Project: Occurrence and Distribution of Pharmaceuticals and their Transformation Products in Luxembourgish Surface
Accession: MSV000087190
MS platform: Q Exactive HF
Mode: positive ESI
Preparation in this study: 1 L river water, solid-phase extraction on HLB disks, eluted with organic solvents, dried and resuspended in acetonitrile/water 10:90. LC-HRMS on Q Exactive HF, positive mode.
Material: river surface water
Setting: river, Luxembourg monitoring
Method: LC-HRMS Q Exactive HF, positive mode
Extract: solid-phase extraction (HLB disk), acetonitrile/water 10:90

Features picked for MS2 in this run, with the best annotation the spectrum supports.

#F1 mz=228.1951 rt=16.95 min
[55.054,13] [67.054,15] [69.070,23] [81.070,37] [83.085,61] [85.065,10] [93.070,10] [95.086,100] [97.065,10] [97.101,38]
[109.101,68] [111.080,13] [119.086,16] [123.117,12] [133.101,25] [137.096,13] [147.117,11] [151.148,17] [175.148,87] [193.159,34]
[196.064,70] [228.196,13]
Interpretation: Ion formula C13H26NO2+; adduct and structure open. Likely class: Fatty Acyls.
Assigned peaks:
  55.054 C4H7+
  67.054 C5H7+
  69.070 C5H9+
  81.070 C6H9+
  83.085 C6H11+
  85.065 C5H9O+
  93.070 C7H9+
  95.086 C7H11+
  97.065 C6H9O+
  97.101 C7H13+
  109.101 C8H13+
  111.080 C7H11O+
  119.086 C9H11+
  123.117 C9H15+
  133.101 C10H13+
  147.117 C11H15+
  151.148 C11H19+
  175.148 C13H19+
  193.159 C13H21O+
  228.196 C13H26NO2+ precursor

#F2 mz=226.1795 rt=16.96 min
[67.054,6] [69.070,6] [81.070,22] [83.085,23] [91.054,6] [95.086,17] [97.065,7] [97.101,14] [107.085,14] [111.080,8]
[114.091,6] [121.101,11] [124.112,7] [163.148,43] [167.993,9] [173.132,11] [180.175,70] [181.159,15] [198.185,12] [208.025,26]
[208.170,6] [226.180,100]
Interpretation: Ion formula C13H24NO2+; adduct and structure open.
Assigned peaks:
  67.054 C5H7+
  69.070 C5H9+
  81.070 C6H9+
  83.085 C6H11+
  91.054 C7H7+
  95.086 C7H11+
  97.065 C6H9O+
  97.101 C7H13+
  107.085 C8H11+
  111.080 C7H11O+
  114.091 C6H12NO+
  121.101 C9H13+
  124.112 C8H14N+
  163.148 C12H19+
  173.132 C13H17+
  180.175 C12H22N+
  181.159 C12H21O+
  198.185 C12H24NO+
  208.170 C13H22NO+
  226.180 C13H24NO2+ precursor

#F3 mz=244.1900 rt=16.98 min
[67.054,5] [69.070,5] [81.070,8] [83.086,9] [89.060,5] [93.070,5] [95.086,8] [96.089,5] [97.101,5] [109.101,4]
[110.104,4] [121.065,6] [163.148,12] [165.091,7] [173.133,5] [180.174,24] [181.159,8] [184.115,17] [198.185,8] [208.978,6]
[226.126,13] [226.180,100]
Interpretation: Likely formula C13H25NO3 ([M+H]+, ion C13H26NO3+). Likely class: Fatty Acyls.
Assigned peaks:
  67.054 C5H7+
  69.070 C5H9+
  81.070 C6H9+
  83.086 C6H11+
  93.070 C7H9+
  95.086 C7H11+
  97.101 C7H13+
  121.065 C8H9O+
  163.148 C12H19+
  173.133 C13H17+
  180.174 C12H22N+
  181.159 C12H21O+
  198.185 C12H24NO+
  226.180 C13H24NO2+
Ranked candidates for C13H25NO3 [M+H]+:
  21% 13-amino-13-oxotridecanoic acid, NC(=O)CCCCCCCCCCCC(=O)O (in silico)
  79% other

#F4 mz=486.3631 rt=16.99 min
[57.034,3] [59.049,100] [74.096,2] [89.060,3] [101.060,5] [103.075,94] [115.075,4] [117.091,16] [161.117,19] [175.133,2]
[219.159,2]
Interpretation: Likely formula C23H48O9 ([M+NH4]+, ion C23H52NO9+). Likely class: Organooxygen compounds.
Assigned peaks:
  59.049 C3H7O+
  101.060 C5H9O2+
  103.075 C5H11O2+
  117.091 C6H13O2+
  161.117 C8H17O3+
Ranked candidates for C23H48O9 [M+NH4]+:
  9% CC(O)COC(C)COC(C)COC(C)COC(C)COC(C)COC(C)COCCO (in silico)
  3% CC(CO)OCC(C)OCC(C)OCC(C)OCC(C)OCC(C)OCC(C)OCCO (in silico)
  88% other

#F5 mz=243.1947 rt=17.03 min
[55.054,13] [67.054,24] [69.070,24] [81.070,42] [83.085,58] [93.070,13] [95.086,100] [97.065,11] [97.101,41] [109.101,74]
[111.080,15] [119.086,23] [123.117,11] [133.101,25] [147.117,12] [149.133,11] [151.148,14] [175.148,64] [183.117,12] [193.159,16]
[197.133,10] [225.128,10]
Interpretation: Ion formula probably C14H27O3+.
Assigned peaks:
  55.054 C4H7+
  67.054 C5H7+
  69.070 C5H9+
  81.070 C6H9+
  83.085 C6H11+
  93.070 C7H9+
  95.086 C7H11+
  97.065 C6H9O+
  97.101 C7H13+
  109.101 C8H13+
  111.080 C7H11O+
  119.086 C9H11+
  123.117 C9H15+
  133.101 C10H13+
  147.117 C11H15+
  149.133 C11H17+
  151.148 C11H19+
  175.148 C13H19+
  193.159 C13H21O+

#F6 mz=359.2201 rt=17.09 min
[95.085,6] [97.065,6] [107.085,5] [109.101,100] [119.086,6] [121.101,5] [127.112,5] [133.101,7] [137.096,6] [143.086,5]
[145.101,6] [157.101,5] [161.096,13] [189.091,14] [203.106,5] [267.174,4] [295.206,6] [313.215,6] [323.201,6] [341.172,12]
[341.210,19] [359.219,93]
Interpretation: Ion formula C22H31O4+; adduct and structure open.
Assigned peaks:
  95.085 C7H11+
  97.065 C6H9O+
  107.085 C8H11+
  109.101 C8H13+
  119.086 C9H11+
  121.101 C9H13+
  127.112 C8H15O+
  133.101 C10H13+
  137.096 C9H13O+
  143.086 C11H11+
  145.101 C11H13+
  157.101 C12H13+
  161.096 C11H13O+
  189.091 C12H13O2+
  203.106 C13H15O2+
  267.174 C19H23O+
  295.206 C21H27O+
  313.215 C21H29O2+
  323.201 C22H27O2+
  341.210 C22H29O3+
  359.219 C22H31O4+ precursor

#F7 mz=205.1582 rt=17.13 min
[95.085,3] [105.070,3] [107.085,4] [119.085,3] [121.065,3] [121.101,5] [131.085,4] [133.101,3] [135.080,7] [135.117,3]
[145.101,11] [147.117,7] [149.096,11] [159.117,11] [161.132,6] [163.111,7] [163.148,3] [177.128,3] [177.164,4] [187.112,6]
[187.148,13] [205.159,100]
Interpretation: Ion formula C14H21O+; adduct and structure open.
Assigned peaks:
  95.085 C7H11+
  105.070 C8H9+
  107.085 C8H11+
  119.085 C9H11+
  121.065 C8H9O+
  121.101 C9H13+
  131.085 C10H11+
  133.101 C10H13+
  135.080 C9H11O+
  135.117 C10H15+
  145.101 C11H13+
  147.117 C11H15+
  149.096 C10H13O+
  159.117 C12H15+
  161.132 C12H17+
  163.111 C11H15O+
  163.148 C12H19+
  177.128 C12H17O+
  177.164 C13H21+
  187.148 C14H19+
  205.159 C14H21O+ precursor

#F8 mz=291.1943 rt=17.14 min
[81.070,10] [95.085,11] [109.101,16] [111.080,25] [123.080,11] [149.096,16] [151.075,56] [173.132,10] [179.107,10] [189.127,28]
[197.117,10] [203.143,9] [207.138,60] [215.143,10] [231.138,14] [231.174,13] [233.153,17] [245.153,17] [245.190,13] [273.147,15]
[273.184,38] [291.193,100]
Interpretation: Ion formula probably C18H27O3+.
Assigned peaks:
  81.070 C6H9+
  95.085 C7H11+
  109.101 C8H13+
  111.080 C7H11O+
  123.080 C8H11O+
  149.096 C10H13O+
  151.075 C9H11O2+
  173.132 C13H17+
  179.107 C11H15O2+
  189.127 C13H17O+
  197.117 C11H17O3+
  203.143 C14H19O+
  207.138 C13H19O2+
  215.143 C15H19O+
  231.138 C15H19O2+
  231.174 C16H23O+
  233.153 C15H21O2+
  245.153 C16H21O2+
  245.190 C17H25O+
  273.184 C18H25O2+
  291.193 C18H27O3+ precursor

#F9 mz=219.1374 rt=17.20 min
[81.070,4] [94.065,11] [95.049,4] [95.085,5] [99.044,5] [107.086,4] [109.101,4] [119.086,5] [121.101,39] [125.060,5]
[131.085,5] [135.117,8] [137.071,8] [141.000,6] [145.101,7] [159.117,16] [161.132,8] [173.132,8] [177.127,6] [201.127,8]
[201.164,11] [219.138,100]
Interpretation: Ion formula C14H19O2+; adduct and structure open.
Assigned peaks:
  81.070 C6H9+
  95.049 C6H7O+
  95.085 C7H11+
  99.044 C5H7O2+
  107.086 C8H11+
  109.101 C8H13+
  119.086 C9H11+
  121.101 C9H13+
  125.060 C7H9O2+
  131.085 C10H11+
  135.117 C10H15+
  145.101 C11H13+
  159.117 C12H15+
  161.132 C12H17+
  173.132 C13H17+
  177.127 C12H17O+
  201.127 C14H17O+
  219.138 C14H19O2+ precursor

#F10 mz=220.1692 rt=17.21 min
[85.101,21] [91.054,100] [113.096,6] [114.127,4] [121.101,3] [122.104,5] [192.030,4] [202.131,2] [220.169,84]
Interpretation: Ion formula C14H22NO+; adduct and structure open.
Assigned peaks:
  85.101 C6H13+
  91.054 C7H7+
  113.096 C7H13O+
  220.169 C14H22NO+ precursor

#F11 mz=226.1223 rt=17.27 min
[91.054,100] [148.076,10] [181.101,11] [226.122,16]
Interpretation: Ion formula C15H16NO+; adduct and structure open.
Assigned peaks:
  91.054 C7H7+
  148.076 C9H10NO+
  181.101 C14H13+
  226.122 C15H16NO+ precursor

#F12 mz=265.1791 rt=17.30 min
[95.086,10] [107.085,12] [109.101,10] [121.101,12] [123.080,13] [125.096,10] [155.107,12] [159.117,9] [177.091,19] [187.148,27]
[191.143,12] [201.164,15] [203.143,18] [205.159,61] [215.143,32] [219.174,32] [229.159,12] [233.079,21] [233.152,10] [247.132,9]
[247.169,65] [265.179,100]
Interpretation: Ion formula C16H25O3+; adduct and structure open.
Assigned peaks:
  95.086 C7H11+
  107.085 C8H11+
  109.101 C8H13+
  121.101 C9H13+
  123.080 C8H11O+
  125.096 C8H13O+
  155.107 C9H15O2+
  159.117 C12H15+
  177.091 C11H13O2+
  187.148 C14H19+
  191.143 C13H19O+
  201.164 C15H21+
  203.143 C14H19O+
  205.159 C14H21O+
  215.143 C15H19O+
  219.174 C15H23O+
  229.159 C16H21O+
  233.152 C15H21O2+
  247.169 C16H23O2+
  265.179 C16H25O3+ precursor

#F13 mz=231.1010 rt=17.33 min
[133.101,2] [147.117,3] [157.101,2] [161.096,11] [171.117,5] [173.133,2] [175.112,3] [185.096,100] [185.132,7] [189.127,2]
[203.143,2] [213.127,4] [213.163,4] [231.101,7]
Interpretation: Likely formula C14H14O3 ([M+H]+, ion C14H15O3+).
Assigned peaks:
  161.096 C11H13O+
  185.096 C13H13O+
  231.101 C14H15O3+ precursor

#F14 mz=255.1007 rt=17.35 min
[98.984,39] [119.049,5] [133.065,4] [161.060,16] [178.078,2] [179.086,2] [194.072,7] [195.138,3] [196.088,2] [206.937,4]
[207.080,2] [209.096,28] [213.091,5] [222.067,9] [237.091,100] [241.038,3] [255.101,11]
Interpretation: Likely formula C16H14O3 ([M+H]+, ion C16H15O3+).
Assigned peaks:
  119.049 C8H7O+
  133.065 C9H9O+
  161.060 C10H9O2+
  209.096 C15H13O+
  213.091 C14H13O2+
  237.091 C16H13O2+
  255.101 C16H15O3+ precursor
Ranked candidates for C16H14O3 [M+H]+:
  16% 3-(4-Methoxyphenyl)isochroman-1-one, COc1ccc(C2Cc3ccccc3C(=O)O2)cc1
  3% 3-(3-methoxyphenyl)-3,4-dihydroisochromen-1-one, COc1cccc(C2Cc3ccccc3C(=O)O2)c1
  3% 6-methoxy-3-phenyl-3,4-dihydroisochromen-1-one, COc1ccc2c(c1)CC(c1ccccc1)OC2=O
  78% other

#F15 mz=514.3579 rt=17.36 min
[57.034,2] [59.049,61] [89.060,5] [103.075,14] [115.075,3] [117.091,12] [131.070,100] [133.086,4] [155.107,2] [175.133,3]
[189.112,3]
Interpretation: Likely formula C24H48O10 ([M+NH4]+, ion C24H52NO10+).
Assigned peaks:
  59.049 C3H7O+
  89.060 C4H9O2+
  103.075 C5H11O2+
  117.091 C6H13O2+
  131.070 C6H11O3+
Ranked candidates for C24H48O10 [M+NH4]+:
  16% CC(O)COC(C)COC(C)COC(C)COC(C)COC(C)COC(C)COC(C)C(=O)O (in silico)
  8% CC(O)COC(C)COC(C)COC(C)C(=O)OC(C)COC(C)COC(C)COC(C)CO
  4% CC(O)COC(C)COC(C)COC(C)COC(C)COC(C)COC(C)COCCC(=O)O
  72% other

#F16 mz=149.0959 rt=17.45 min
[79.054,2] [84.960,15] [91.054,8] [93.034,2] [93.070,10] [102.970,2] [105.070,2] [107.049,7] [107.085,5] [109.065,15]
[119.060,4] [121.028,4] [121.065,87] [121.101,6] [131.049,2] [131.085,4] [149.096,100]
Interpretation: Ion formula C10H13O+; adduct and structure open.
Assigned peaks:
  91.054 C7H7+
  93.070 C7H9+
  107.049 C7H7O+
  107.085 C8H11+
  109.065 C7H9O+
  121.065 C8H9O+
  121.101 C9H13+
  131.085 C10H11+
  149.096 C10H13O+ precursor

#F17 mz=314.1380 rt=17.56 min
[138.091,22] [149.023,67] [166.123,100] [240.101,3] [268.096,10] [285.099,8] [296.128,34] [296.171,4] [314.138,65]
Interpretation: [M+H]+ of 2-[4-(Diethylamino)-2-hydroxybenzoyl]benzoic acid (C18H19NO4); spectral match. O=C(O)c1ccccc1C(=O)c1ccc(N(CC)CC)cc1O.
Assigned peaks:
  138.091 C8H12NO+
  149.023 C8H5O3+ (*C(=O)c1ccccc1C(=O)O)
  166.123 C10H16NO+ (*c1ccc(N(CC)CC)cc1O)
  240.101 C15H14NO2+
  268.096 C16H14NO3+
  296.128 C18H18NO3+
  314.138 C18H20NO4+ precursor

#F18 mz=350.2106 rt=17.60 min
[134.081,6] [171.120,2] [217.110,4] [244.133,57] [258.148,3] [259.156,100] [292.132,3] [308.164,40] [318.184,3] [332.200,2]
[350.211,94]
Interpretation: Likely formula C23H27NO2 ([M+H]+, ion C23H28NO2+).
Assigned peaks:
  244.133 C15H18NO2+
  259.156 C16H21NO2+•
  308.164 C20H22NO2+
  350.211 C23H28NO2+ precursor

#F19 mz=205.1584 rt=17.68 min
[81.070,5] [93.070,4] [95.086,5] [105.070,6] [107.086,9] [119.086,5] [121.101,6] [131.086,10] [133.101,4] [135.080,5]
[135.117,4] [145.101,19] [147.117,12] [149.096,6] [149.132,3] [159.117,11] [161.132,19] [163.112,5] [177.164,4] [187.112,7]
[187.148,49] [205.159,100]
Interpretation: Ion formula C14H21O+; adduct and structure open.
Assigned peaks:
  81.070 C6H9+
  93.070 C7H9+
  95.086 C7H11+
  105.070 C8H9+
  107.086 C8H11+
  119.086 C9H11+
  121.101 C9H13+
  131.086 C10H11+
  133.101 C10H13+
  135.080 C9H11O+
  135.117 C10H15+
  145.101 C11H13+
  147.117 C11H15+
  149.096 C10H13O+
  149.132 C11H17+
  159.117 C12H15+
  161.132 C12H17+
  163.112 C11H15O+
  177.164 C13H21+
  187.148 C14H19+
  205.159 C14H21O+ precursor

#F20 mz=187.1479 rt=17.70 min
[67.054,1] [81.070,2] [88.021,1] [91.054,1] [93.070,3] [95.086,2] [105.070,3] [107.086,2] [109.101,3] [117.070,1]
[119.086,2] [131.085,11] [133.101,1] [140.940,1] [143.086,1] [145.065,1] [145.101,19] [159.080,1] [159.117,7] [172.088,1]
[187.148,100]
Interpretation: Ion formula C14H19+; adduct and structure open.
Assigned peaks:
  67.054 C5H7+
  81.070 C6H9+
  93.070 C7H9+
  95.086 C7H11+
  105.070 C8H9+
  107.086 C8H11+
  109.101 C8H13+
  117.070 C9H9+
  119.086 C9H11+
  131.085 C10H11+
  133.101 C10H13+
  145.101 C11H13+
  159.117 C12H15+
  187.148 C14H19+ precursor

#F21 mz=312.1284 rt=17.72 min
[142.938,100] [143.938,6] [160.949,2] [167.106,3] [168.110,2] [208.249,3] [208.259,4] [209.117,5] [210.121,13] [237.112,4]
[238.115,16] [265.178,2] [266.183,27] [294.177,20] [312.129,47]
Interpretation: Unassigned.

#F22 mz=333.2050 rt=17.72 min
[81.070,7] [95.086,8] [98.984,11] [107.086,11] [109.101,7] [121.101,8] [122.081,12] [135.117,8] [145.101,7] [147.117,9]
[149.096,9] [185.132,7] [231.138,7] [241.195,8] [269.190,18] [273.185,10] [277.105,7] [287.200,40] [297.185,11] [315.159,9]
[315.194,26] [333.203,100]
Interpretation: Ion formula C20H29O4+; adduct and structure open.
Assigned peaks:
  81.070 C6H9+
  95.086 C7H11+
  107.086 C8H11+
  109.101 C8H13+
  121.101 C9H13+
  135.117 C10H15+
  145.101 C11H13+
  147.117 C11H15+
  149.096 C10H13O+
  185.132 C14H17+
  231.138 C15H19O2+
  241.195 C18H25+
  269.190 C19H25O+
  273.185 C18H25O2+
  287.200 C19H27O2+
  297.185 C20H25O2+
  315.194 C20H27O3+
  333.203 C20H29O4+ precursor

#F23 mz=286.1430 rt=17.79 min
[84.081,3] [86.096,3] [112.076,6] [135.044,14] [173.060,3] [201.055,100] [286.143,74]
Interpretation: Level 2: Piperine | C17H19NO3 | [M+H]+ | c1(C=CC=CC(=O)N2CCCCC2)ccc2c(c1)OCO2 Regioisomers cannot be ruled out by MS2. (Alkaloids and derivatives).
Assigned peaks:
  84.081 C5H10N+ tetrahydropyridinium (piperidine type)
  86.096 C5H12N+ (*N1CCCCC1)
  112.076 C6H10NO+ (*C(=O)N1CCCCC1)
  135.044 C8H7O2+
  173.060 C11H9O2+ (*C=CC=Cc1ccc2c(c1)OCO2)
  201.055 C12H9O3+ (*C(=O)C=CC=Cc1ccc2c(c1)OCO2)
  286.143 C17H20NO3+ precursor

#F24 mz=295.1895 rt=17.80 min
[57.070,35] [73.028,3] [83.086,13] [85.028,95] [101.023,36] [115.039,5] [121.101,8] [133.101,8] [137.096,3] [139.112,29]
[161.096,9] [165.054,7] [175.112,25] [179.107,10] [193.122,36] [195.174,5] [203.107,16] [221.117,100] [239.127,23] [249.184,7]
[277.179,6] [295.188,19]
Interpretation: Likely formula C17H26O4 ([M+H]+, ion C17H27O4+).
Assigned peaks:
  57.070 C4H9+
  83.086 C6H11+
  85.028 C4H5O2+
  101.023 C4H5O3+
  115.039 C5H7O3+
  121.101 C9H13+
  133.101 C10H13+
  139.112 C9H15O+
  161.096 C11H13O+
  165.054 C9H9O3+
  175.112 C12H15O+
  179.107 C11H15O2+
  193.122 C12H17O2+
  195.174 C13H23O+
  221.117 C13H17O3+
  239.127 C13H19O4+
  249.184 C16H25O2+
  277.179 C17H25O3+
  295.188 C17H27O4+ precursor

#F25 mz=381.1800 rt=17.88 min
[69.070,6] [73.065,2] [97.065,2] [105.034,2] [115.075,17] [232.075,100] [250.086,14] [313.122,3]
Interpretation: Likely formula C22H21NO4 ([M+NH4]+, ion C22H25N2O4+). Likely class: Benzene and substituted derivatives.
Assigned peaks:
  69.070 C5H9+
  115.075 C6H11O2+
  232.075 C16H10NO+
  250.086 C16H12NO2+
Ranked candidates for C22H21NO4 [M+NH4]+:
  35% CCC(COC(=O)C(C#N)=C(c1ccccc1)c1ccccc1)CC(=O)O
  13% N#CC(C(=O)OCCCCCC(=O)O)=C(c1ccccc1)c1ccccc1 (in silico)
  52% other
